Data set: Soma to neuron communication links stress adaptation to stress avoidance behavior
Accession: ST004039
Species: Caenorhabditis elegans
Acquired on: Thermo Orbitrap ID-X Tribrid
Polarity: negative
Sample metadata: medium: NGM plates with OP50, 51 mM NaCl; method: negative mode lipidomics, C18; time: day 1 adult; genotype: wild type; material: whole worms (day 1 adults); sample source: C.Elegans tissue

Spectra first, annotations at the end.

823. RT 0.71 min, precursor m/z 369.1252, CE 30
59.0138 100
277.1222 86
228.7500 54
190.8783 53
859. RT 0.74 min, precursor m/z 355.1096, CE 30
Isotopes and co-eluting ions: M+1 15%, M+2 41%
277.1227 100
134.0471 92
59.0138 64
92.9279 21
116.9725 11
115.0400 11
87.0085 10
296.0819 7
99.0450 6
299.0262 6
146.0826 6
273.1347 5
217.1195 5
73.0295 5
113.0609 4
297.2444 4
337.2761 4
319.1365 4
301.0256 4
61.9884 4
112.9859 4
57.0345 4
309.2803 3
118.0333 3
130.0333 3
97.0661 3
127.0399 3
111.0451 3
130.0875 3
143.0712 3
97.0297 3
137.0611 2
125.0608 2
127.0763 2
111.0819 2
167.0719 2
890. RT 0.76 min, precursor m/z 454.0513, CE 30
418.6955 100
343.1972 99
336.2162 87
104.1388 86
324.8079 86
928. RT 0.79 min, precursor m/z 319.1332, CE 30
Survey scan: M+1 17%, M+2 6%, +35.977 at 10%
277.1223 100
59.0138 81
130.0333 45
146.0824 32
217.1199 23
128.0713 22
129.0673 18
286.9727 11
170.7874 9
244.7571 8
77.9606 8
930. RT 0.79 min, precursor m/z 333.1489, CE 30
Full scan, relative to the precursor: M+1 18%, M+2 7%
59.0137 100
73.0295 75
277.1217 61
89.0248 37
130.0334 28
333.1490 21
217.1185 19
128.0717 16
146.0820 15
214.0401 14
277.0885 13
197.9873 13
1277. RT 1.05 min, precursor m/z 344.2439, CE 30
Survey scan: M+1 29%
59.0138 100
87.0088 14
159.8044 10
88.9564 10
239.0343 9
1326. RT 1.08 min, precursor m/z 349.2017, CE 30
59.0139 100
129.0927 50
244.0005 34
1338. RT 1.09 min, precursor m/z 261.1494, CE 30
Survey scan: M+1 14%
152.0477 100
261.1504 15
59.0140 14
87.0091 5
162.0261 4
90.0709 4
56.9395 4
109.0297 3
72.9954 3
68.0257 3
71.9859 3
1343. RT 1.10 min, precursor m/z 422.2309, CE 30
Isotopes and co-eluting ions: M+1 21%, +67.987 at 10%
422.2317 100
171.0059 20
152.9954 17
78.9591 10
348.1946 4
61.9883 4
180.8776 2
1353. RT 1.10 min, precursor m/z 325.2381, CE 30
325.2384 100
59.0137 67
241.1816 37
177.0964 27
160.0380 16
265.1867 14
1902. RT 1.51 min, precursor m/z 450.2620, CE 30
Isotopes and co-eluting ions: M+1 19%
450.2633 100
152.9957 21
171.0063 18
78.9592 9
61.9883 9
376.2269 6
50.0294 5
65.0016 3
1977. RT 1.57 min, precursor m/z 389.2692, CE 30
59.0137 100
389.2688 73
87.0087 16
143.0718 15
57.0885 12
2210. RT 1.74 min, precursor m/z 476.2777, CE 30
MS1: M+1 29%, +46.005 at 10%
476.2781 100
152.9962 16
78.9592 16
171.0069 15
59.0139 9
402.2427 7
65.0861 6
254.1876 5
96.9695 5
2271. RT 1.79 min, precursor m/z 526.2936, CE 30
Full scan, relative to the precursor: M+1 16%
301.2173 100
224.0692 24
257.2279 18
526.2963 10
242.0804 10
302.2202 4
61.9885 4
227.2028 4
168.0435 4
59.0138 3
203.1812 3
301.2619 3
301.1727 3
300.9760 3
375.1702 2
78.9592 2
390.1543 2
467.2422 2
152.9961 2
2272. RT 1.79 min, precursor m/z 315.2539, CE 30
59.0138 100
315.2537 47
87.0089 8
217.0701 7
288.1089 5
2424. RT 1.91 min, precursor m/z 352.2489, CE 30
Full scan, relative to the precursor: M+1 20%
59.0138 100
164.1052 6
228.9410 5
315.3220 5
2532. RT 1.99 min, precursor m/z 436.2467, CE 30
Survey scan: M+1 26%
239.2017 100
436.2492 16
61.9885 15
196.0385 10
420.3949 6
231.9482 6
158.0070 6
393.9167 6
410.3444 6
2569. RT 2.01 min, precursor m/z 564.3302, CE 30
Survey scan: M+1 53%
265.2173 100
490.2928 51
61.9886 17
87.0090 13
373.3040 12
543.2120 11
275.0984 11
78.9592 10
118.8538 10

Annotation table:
823 (369.1252): C14H26ClN2O5S-; most likely C14H26N2O5S as [M+Cl]-. No structure assigned. Another ion of the same compound would help confirm this. (p = 0.92).
Annotated peaks: 277.1222: C11H21N2O4S- loss of C3H5ClO | 59.0138: C2H3O2-
859 (355.1096): C13H24ClN2O5S-; most likely C13H24N2O5S as [M+Cl]-. No structure assigned. Likely class: Carboxylic acids and derivatives. Another ion of the same compound would help confirm this. (p = 0.93).
Annotated peaks: 277.1227: C11H21N2O4S- loss of C2H3ClO | 217.1195: C9H17N2O4- loss of C4H7ClOS | 146.0826: C6H12NO3- | 115.0400: C5H7O3- | 113.0609: C6H9O2- | 99.0450: C5H7O2- | 87.0085: C3H3O3- | 73.0295: C3H5O2- | 59.0138: C2H3O2-
890 (454.0513): No annotation.
928 (319.1332): C13H23N2O5S-; most likely C13H24N2O5S as [M-H]-. No structure assigned. Likely class: Carboxylic acids and derivatives.
Chance of each structure for C13H24N2O5S [M-H]-: 0.09 CC(=O)OC(C(=O)NCCC(=O)NCCS)C(C)(C)CO (in silico) | 0.04 CC(=O)OCC(C)(C)C(O)C(=O)NCCC(=O)NCCS | 0.87 something else
Annotated peaks: 277.1223: C11H21N2O4S- loss of C2H2O | 217.1199: C9H17N2O4- loss of C4H6OS | 146.0824: C6H12NO3- loss of C7H11NO2S | 130.0333: C5H8NOS- loss of C8H15NO4 | 129.0673: C5H9N2O2- loss of C8H14O3S | 128.0713: C6H10NO2- loss of C7H13NO3S | 59.0138: C2H3O2-
930 (333.1489): C14H25N2O5S-; most likely C14H26N2O5S as [M-H]-. No structure assigned. (p = 0.96).
Chance of each structure for C14H26N2O5S [M-H]-: 0.39 CCC(=O)OCC(C)(C)C(O)C(=O)NCCC(=O)NCCS | 0.61 something else
Annotated peaks: 333.1490: precursor | 277.1217: C11H21N2O4S- loss of C3H4O | 217.1185: C9H17N2O4- loss of C5H8OS | 146.0820: C6H12NO3- loss of C8H13NO2S | 130.0334: C5H8NOS- | 128.0717: C6H10NO2- | 89.0248: C3H5O3- | 73.0295: C3H5O2- | 59.0137: C2H3O2-
1277 (344.2439): The ion is C18H34NO5-.
Annotated peaks: 87.0088: C3H3O3- | 59.0138: C2H3O2-
1326 (349.2017): The ion is C20H29O5-.
Annotated peaks: 129.0927: C7H13O2- | 59.0139: C2H3O2-
1338 (261.1494): The ion is C16H21O3-.
Annotated peaks: 261.1504: precursor | 152.0477: C8H8O3-• | 87.0091: C3H3O3- loss of C13H18 | 59.0140: C2H3O2-
1343 (422.2309): Best ion formula, uncertain: C19H37NO7P-.
Annotated peaks: 422.2317: precursor | 348.1946: C16H31NO5P- loss of C3H6O2 | 171.0059: C3H8O6P- | 152.9954: C3H6O5P- | 78.9591: O3P-
1353 (325.2381): The ion is C19H33O4-.
Annotated peaks: 325.2384: precursor | 241.1816: C14H25O3- loss of C5H8O | 59.0137: C2H3O2-
1902 (450.2620): Best ion formula, uncertain: C21H41NO7P-. Likely class: Glycerophospholipids. (p = 0.76).
Annotated peaks: 450.2633: precursor | 171.0063: C3H8O6P- | 152.9957: C3H6O5P- | 78.9592: O3P-
1977 (389.2692): The ion is C24H37O4-. (p = 0.98).
Annotated peaks: 389.2688: precursor | 143.0718: C7H11O3- | 87.0087: C3H3O3- | 59.0137: C2H3O2-
2210 (476.2777): The ion is C23H43NO7P-. (p = 0.97).
Annotated peaks: 476.2781: precursor | 171.0069: C3H8O6P- | 152.9962: C3H6O5P- | 96.9695: H2O4P- | 78.9592: O3P- | 59.0139: C2H3O2-
2271 (526.2936): The ion is C27H45NO7P-.
Annotated peaks: 526.2963: precursor | 301.2173: C20H29O2- | 257.2279: C19H29- | 242.0804: C7H17NO6P- | 224.0692: C7H15NO5P-
2272 (315.2539): The ion is C18H35O4-.
Annotated peaks: 315.2537: precursor | 87.0089: C3H3O3- | 59.0138: C2H3O2-
2424 (352.2489): The ion is C20H34NO4-. (p = 0.97).
Annotated peaks: 59.0138: C2H3O2-
2532 (436.2467): Fragments are those of a lysophosphatidylethanolamine. Mass fits LPE 15:1, C20H40NO7P, as [M-H]-.
Annotated peaks: 436.2492: precursor | 239.2017: C15H27O2- loss of C5H12NO5P | 196.0385: C5H11NO5P-
2569 (564.3302): The ion is C27H51NO9P-. Likely class: Glycerophospholipids.
Annotated peaks: 490.2928: C24H45NO7P- loss of C3H6O2 | 265.2173: C17H29O2- | 87.0090: C3H3O3- | 78.9592: O3P-
